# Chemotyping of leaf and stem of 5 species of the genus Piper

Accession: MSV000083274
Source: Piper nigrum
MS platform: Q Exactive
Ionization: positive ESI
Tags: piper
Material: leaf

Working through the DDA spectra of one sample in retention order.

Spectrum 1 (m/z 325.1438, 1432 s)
187.0754:593 "C12H11O2+"
213.0914:218
224.1196:240
240.1143:222
241.0858:227
242.0939:268
247.1124:201
252.1145:286
255.1378:856 "C17H19O2+ (C3H2O2 lost)"
269.0809:1433 "C16H13O4+ (C4H8 lost)"
269.1523:318
279.1380:622 "C19H19O2+ (CH2O2 lost)"
283.0976:232
283.1325:1604 "C18H19O3+ (C2H2O lost)"
284.1044:9999 "C17H16O4+•"
293.1172:757 "C19H17O3+ (CH4O lost)"
294.1247:784
295.0969:280
297.1487:1402 "C19H21O3+ (CO lost)"
307.1320:686
310.1202:1202 "C19H18O4+•"
325.1436:9394 "C20H21O4+ (precursor)"
-> The ion is C20H21O4+.

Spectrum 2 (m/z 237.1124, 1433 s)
121.0651:476 "C8H9O+"
135.0807:421 "C9H11O+"
146.0727:296
151.0755:381
154.0627:234
163.0755:1301 "C10H11O2+ (C3H6O2 lost)"
167.0703:517 "C9H11O3+ (C4H6O lost)"
172.9776:279
177.0911:1350 "C11H13O2+ (C2H4O2 lost)"
179.0705:2367 "C10H11O3+ (C3H6O lost)"
180.0782:1842 "C10H12O3+•"
195.1018:9999 "C11H15O3+ (C2H2O lost)"
219.1017:668 "C13H15O3+ (H2O lost)"
222.0887:778
237.1122:890 "C13H17O4+ (precursor)"
-> The ion is C13H17O4+.

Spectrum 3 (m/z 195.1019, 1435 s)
89.0603:1000
105.0703:352 "C8H9+ (C3H6O3 lost)"
109.9591:351
116.9684:597
121.0651:898 "C8H9O+ (C3H6O2 lost)"
133.0862:334
135.0806:3078 "C9H11O+ (C2H4O2 lost)"
137.0599:396
138.0677:487
139.0391:581 "C7H7O3+ (C4H8 lost)"
153.0909:218
154.0626:9999 "C8H10O3+•"
162.0678:239
163.0755:3701 "C10H11O2+ (CH4O lost)"
164.0834:1072
167.0704:3330 "C9H11O3+ (C2H4 lost)"
177.0911:437
180.0782:2171 "C10H12O3+•"
195.1019:8857 "C11H15O3+ (precursor)"
-> Formula C11H14O3, ion [M+H]+. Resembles 4-Allyl-2,6-dimethoxyphenol (C=CCc1cc(OC)c(O)c(OC)c1) but not peak for peak; possibly an isomer. Compound class: Benzenoids / Phenols. Possibly an in-source product of 2.

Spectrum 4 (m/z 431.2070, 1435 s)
121.0650:242
135.0806:273
151.0754:486 "C9H11O2+"
154.0624:256
163.0754:898 "C10H11O2+"
165.0910:206
167.0703:320
177.0910:831 "C11H13O2+"
179.0703:3801 "C10H11O3+"
180.0781:1556 "C10H12O3+•"
181.0858:222
193.0862:555 "C11H13O3+"
195.1017:9999 "C11H15O3+"
219.1016:507 "C13H15O3+"
233.1173:283
237.1121:1999 "C13H17O4+"
330.1461:597
371.1855:286
-> The ion is C24H31O7+.

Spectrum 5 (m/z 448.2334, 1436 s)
60.0564:347
151.0755:298
163.0755:669 "C10H11O2+"
165.0909:201
167.0703:214
177.0912:763 "C11H13O2+"
179.0704:4362 "C10H11O3+"
180.0783:1185 "C10H12O3+•"
181.0862:298
193.0862:645 "C11H13O3+"
195.1018:9999 "C11H15O3+"
219.1019:591 "C13H15O3+"
233.1171:289
237.1122:4404 "C13H17O4+"
330.1466:471
371.1858:800 "C22H27O5+ (C2H7NO2 lost)"
-> Ion C24H34NO7+, likely [M+NH4]+ of C24H30O7; structure open.
Possible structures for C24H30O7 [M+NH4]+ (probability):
- 0.09 Piperkadsin b, C=CCC1(C(C)C(OC(C)=O)c2ccc(OC)c(OC)c2)C=C(OC)C(OC)=CC1=O
- 0.04 C=CCc1cc(OC)c(OC)cc1OC(C)C(OC(C)=O)c1ccc(OC)c(OC)c1
- 0.87 other

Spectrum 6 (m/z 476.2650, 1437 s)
121.0650:251
151.0754:253
161.0599:500 "C10H9O2+"
163.0755:633 "C10H11O2+"
167.0707:245
177.0911:721 "C11H13O2+"
179.0705:4533 "C10H11O3+"
180.0785:1042 "C10H12O3+•"
181.0862:376
193.0861:1460 "C11H13O3+"
195.1018:9999 "C11H15O3+"
219.1015:506 "C13H15O3+"
233.1179:280
237.1123:5864 "C13H17O4+"
330.1463:676
371.1845:1193
-> Ion C26H38NO7+, likely [M+NH4]+ of C26H34O7; structure open.

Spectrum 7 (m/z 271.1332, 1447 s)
80.9485:88
81.0705:87 "C6H9+"
82.9453:172
95.0862:86 "C7H11+"
107.0496:1778 "C7H7O+"
109.1016:83 "C8H13+"
116.0532:404
137.1325:63
149.0599:973 "C9H9O2+"
217.1957:78
225.1274:864 "C16H17O+ (CH2O2 lost)"
229.0856:461 "C14H13O3+ (C3H6 lost)"
235.2062:59
243.1389:90 "C16H19O2+ (CO lost)"
253.1226:1825 "C17H17O2+ (H2O lost)"
256.1096:63
256.8989:54
271.1330:9999 "C17H19O3+ (precursor)"
-> The ion is C17H19O3+.

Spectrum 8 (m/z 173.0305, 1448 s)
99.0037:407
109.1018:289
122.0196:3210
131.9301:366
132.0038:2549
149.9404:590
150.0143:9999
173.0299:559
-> No annotation.

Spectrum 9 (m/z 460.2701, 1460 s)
69.0342:303
107.0860:208
119.0859:9999 "C9H11+"
129.0549:298
135.0807:2224 "C9H11O+"
147.0652:222
281.1388:496 "C15H21O5+"
415.2117:2231 "C24H31O6+ (C2H7N lost)"
460.2701:747 "C26H38NO6+ (precursor)"
-> Formula only (level 4): ion C26H38NO6+; adduct uncertain.

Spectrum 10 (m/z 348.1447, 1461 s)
105.0340:2213 "C7H5O+"
107.0496:9740 "C7H7O+"
121.0651:410 "C8H9O+"
149.0599:9999 "C9H9O2+"
167.0857:302
211.0756:4162 "C14H11O2+"
-> The ion is C18H22NO6+. Likely class: Benzene and substituted derivatives.

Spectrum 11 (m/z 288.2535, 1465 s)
70.0658:454 "C4H8N+"
88.0763:4245 "C4H10NO+"
90.9774:312
106.0867:9999 "C4H12NO2+"
107.0498:358
149.0600:586
220.9345:207
227.2007:1703 "C14H27O2+ (C2H7NO lost)"
270.2431:350 "C16H32NO2+ (H2O lost)"
288.2535:3249 "C16H34NO3+ (precursor)"
-> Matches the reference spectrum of Lauryl diethanolamide. Formula C16H33NO3, ion [M+H]+, structure CCCCCCCCCCCC(=O)N(CCO)CCO. The spectrum does not place double bonds or branches. (Fatty Acyls)

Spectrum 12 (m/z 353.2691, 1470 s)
67.0550:2274 "C5H7+"
81.0705:3715 "C6H9+"
93.0702:1140 "C7H9+"
95.0860:3462 "C7H11+"
107.0860:1531 "C8H11+"
109.1016:2590 "C8H13+"
121.1013:2387 "C9H13+"
123.1170:1618 "C9H15+"
133.1019:957 "C10H13+"
135.1170:1648 "C10H15+"
145.1018:1078 "C11H13+"
149.1327:1821 "C11H17+"
159.1166:875 "C12H15+"
161.1325:1036 "C12H17+"
163.1483:1511 "C12H19+"
173.1321:1228 "C13H17+"
187.1483:976 "C14H19+"
243.2106:3410 "C18H27+"
261.2213:9999 "C18H29O+ (C3H8O3 lost)"
293.0788:1474
335.2583:2524 "C21H35O3+ (H2O lost)"
353.2687:5532 "C21H37O4+ (precursor)"
-> The ion is C21H37O4+. Likely class: Fatty Acyls.

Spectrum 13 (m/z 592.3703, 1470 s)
55.0551:472 "C4H7+"
67.0550:346
79.0547:488 "C6H7+"
83.0861:806 "C6H11+"
97.1017:3278 "C7H13+"
107.0859:915 "C8H11+"
125.0964:7685 "C8H13O+"
135.0807:532 "C9H11O+"
143.1066:1123 "C8H15O2+"
153.0912:988 "C9H13O2+"
171.1017:2942 "C9H15O3+"
189.1122:8686 "C9H17O4+"
227.1279:9848 "C12H19O4+"
245.1385:3147 "C12H21O5+"
295.1911:344
369.2272:6616 "C20H33O6+"
387.2378:9999 "C20H35O7+"
397.2222:1413
415.2326:6928 "C21H35O8+"
539.3219:4133 "C29H47O9+ (2 H2O + NH3 lost)"
557.3326:6088 "C29H49O10+ (H2O + NH3 lost)"
575.3447:720 "C29H51O11+ (NH3 lost)"
-> Ion C29H54NO11+, likely [M+NH4]+ of C29H50O11; structure open.

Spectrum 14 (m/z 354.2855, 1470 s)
59.0499:1033 "C3H7O+"
74.0972:380
87.0446:666 "C4H7O2+"
101.0967:254
103.0759:9999 "C5H11O2+"
119.0706:325
163.1331:341
175.1332:1003 "C9H19O3+"
244.2148:213
262.2246:562
354.2821:633 "C17H40NO6+ (precursor)"
-> Ion C17H40NO6+, likely [M+NH4]+ of C17H36O6; structure open. Likely class: Organooxygen compounds.
Possible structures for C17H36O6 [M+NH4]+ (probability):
- 0.42 CCCCOCCOCCOCOCCOCCOCCCC
- 0.58 other

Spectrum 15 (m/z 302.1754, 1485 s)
57.0707:931 "C4H9+"
74.0971:1407 "C4H12N+"
79.0548:281
81.0705:2578 "C6H9+"
103.0546:743 "C8H7+"
131.0494:9345 "C9H7O+"
135.0442:2741 "C8H7O2+"
161.0598:9999 "C10H9O2+"
171.0806:240
173.0963:665 "C12H13O+"
180.1384:681 "C11H18NO+"
187.0754:263
201.0911:2605 "C13H13O2+"
203.1067:2259 "C13H15O2+ (C5H9NO lost)"
229.0860:691 "C14H13O3+ (C4H11N lost)"
302.1752:6205 "C18H24NO3+ (precursor)"
-> The ion is C18H24NO3+. Likely class: Benzodioxoles.

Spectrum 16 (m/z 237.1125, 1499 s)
59.0499:480 "C3H7O+"
121.0653:378
135.0808:509 "C9H11O+"
145.1012:270
146.0728:299
151.0755:446 "C9H11O2+ (C4H6O2 lost)"
154.0623:343
154.9669:464
161.1324:490
163.0756:1416 "C10H11O2+ (C3H6O2 lost)"
167.0704:602 "C9H11O3+ (C4H6O lost)"
172.9774:1427
177.0914:877 "C11H13O2+ (C2H4O2 lost)"
179.0704:2605 "C10H11O3+ (C3H6O lost)"
180.0784:2272 "C10H12O3+•"
190.9881:238
195.1018:9999 "C11H15O3+ (C2H2O lost)"
201.1647:421
219.1018:657 "C13H15O3+ (H2O lost)"
219.1754:359
222.0884:523
237.1121:908 "C13H17O4+ (precursor)"
-> Ion C13H17O4+, likely [M+H]+ of C13H16O4; structure open.

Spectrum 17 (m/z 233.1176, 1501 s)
100.0761:844
153.0551:249
173.0963:831 "C12H13O+ (C2H4O2 lost)"
174.0681:449
174.1044:211
177.0548:1415 "C10H9O3+ (C4H8 lost)"
189.0911:840 "C12H13O2+ (C2H4O lost)"
191.0707:206
192.0783:9999 "C11H12O3+•"
201.0913:3032 "C13H13O2+ (CH4O lost)"
202.0990:2405 "C13H14O2+•"
204.0780:405
205.0863:341
205.1225:2700 "C13H17O2+ (CO lost)"
218.0940:1223 "C13H14O3+•"
233.1175:4411 "C14H17O3+ (precursor)"
-> The ion is C14H17O3+.

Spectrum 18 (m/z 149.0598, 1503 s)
59.0499:217
73.0655:353
87.0447:74
91.0548:2900 "C7H7+ (C2H2O2 lost)"
107.0496:206 "C7H7O+ (C2H2O lost)"
107.9669:149
119.0495:3632 "C8H7O+ (CH2O lost)"
131.0496:120
137.0599:1030
149.0599:9999 "C9H9O2+ (precursor)"
-> The ion is C9H9O2+.

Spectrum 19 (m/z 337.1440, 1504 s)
80.9486:341
91.0546:221
119.0493:349 "C8H7O+"
135.0443:3891 "C8H7O2+"
149.0599:7489 "C9H9O2+"
151.0755:2240 "C9H11O2+"
165.0909:312 "C10H13O2+"
185.0599:481 "C12H9O2+"
215.1066:327 "C14H15O2+"
275.1079:167
279.1382:407 "C19H19O2+ (C2H2O2 lost)"
282.0890:155
305.1166:258
306.1255:917 "C20H18O3+•"
307.1313:605
308.1048:255
309.1126:306 "C19H17O4+ (C2H4 lost)"
322.1201:502
337.1436:9999 "C21H21O4+ (precursor)"
-> The ion is C21H21O4+.

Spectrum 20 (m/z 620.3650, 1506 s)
67.0551:211
83.0862:358
97.1017:1510 "C7H13+"
107.0860:485 "C8H11+"
125.0964:3413 "C8H13O+"
135.0808:339
143.1069:226
153.0912:1196 "C9H13O2+"
171.1017:1555 "C9H15O3+"
189.1124:4243 "C9H17O4+"
227.1279:9999 "C12H19O4+"
245.1385:1106 "C12H21O5+"
379.2119:864
397.2224:5307 "C21H33O7+"
415.2329:9355 "C21H35O8+"
549.3065:633 "C30H45O9+ (H9NO3 lost)"
567.3169:2400 "C30H47O10+ (2 H2O + NH3 lost)"
585.3276:3361 "C30H49O11+ (H2O + NH3 lost)"
-> Best ion formula, uncertain: C30H54NO12+.

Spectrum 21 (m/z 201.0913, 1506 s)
81.0703:213
88.9691:310
95.0860:305
114.0554:323
119.0864:203
128.0626:468
128.9513:1218
129.9521:1180
135.9454:302
137.0965:274
143.0856:2732 "C11H11+ (C2H2O2 lost)"
145.1016:630 "C11H13+ (C2O2 lost)"
146.9616:875
147.9629:639
158.9614:498
159.1174:266
159.9648:949
171.0806:6576 "C12H11O+ (CH2O lost)"
173.0602:2403 "C11H9O2+ (C2H4 lost)"
176.9723:273
177.9744:250
201.0914:9999 "C13H13O2+ (precursor)"
-> The ion is C13H13O2+. Possibly formed in the source.

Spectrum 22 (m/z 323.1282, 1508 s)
111.0445:333
135.0441:459 "C8H7O2+"
137.0597:277
149.0591:284
205.1013:290
213.0914:788 "C14H13O2+"
233.0959:490 "C17H13O+ (C3H6O3 lost)"
253.0853:708
254.0945:456
263.1071:1200 "C18H15O2+ (C2H4O2 lost)"
265.1222:786 "C18H17O2+ (C2H2O2 lost)"
266.0937:277
267.0654:532 "C16H11O4+ (C4H8 lost)"
280.1092:384
281.0811:351
282.0887:9999 "C17H14O4+•"
291.1005:640
292.1087:591
293.1170:1005 "C19H17O3+ (CH2O lost)"
295.1331:1362 "C19H19O3+ (CO lost)"
308.1046:1141 "C19H16O4+•"
323.1278:5693 "C20H19O4+ (precursor)"
-> The ion is C20H19O4+.

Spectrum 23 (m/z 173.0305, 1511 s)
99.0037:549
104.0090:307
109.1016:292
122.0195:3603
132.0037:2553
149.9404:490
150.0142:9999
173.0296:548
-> Unassigned.

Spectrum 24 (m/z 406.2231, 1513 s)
133.0648:864 "C9H9O+"
137.0598:388
151.0754:502 "C9H11O2+"
161.0598:1774 "C10H9O2+"
162.0674:818
163.0755:369
165.0911:2044 "C10H13O2+"
167.0702:1012 "C9H11O3+"
179.0705:875 "C10H11O3+"
192.0779:306
193.0861:7094 "C11H13O3+"
203.1060:504
215.1284:389
233.1176:577 "C14H17O3+"
301.1069:668
316.1305:9999 "C18H20O5+•"
357.1696:3530 "C21H25O5+ (CH7NO lost)"
-> Ion C22H32NO6+, likely [M+NH4]+ of C22H28O6; structure open.
Possible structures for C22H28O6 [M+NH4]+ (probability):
- 0.21 C=CCc1cc(OC)c(OC(C)C(OC)c2ccc(O)c(OC)c2)c(OC)c1
- 0.79 other

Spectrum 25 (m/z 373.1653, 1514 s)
51.0531:222
90.9770:1474
133.9379:356
133.9485:503
133.9591:292
135.0444:1809 "C8H7O2+"
143.0854:400 "C11H11+"
149.0596:613 "C9H9O2+"
160.8854:286
167.0705:6962 "C9H11O3+"
171.0799:1230 "C12H11O+"
181.0860:9999 "C10H13O3+"
183.0650:1493 "C9H11O4+"
184.0688:987
193.0867:1782 "C11H13O3+"
195.1017:1064 "C11H15O3+"
201.0913:9135 "C13H13O2+"
219.1011:1706 "C13H15O3+"
233.1171:1246 "C14H17O3+"
274.2624:308
281.0808:380
355.1542:3440 "C21H23O5+ (H2O lost)"
-> The ion is C21H25O6+. Likely class: Furanoid lignans.
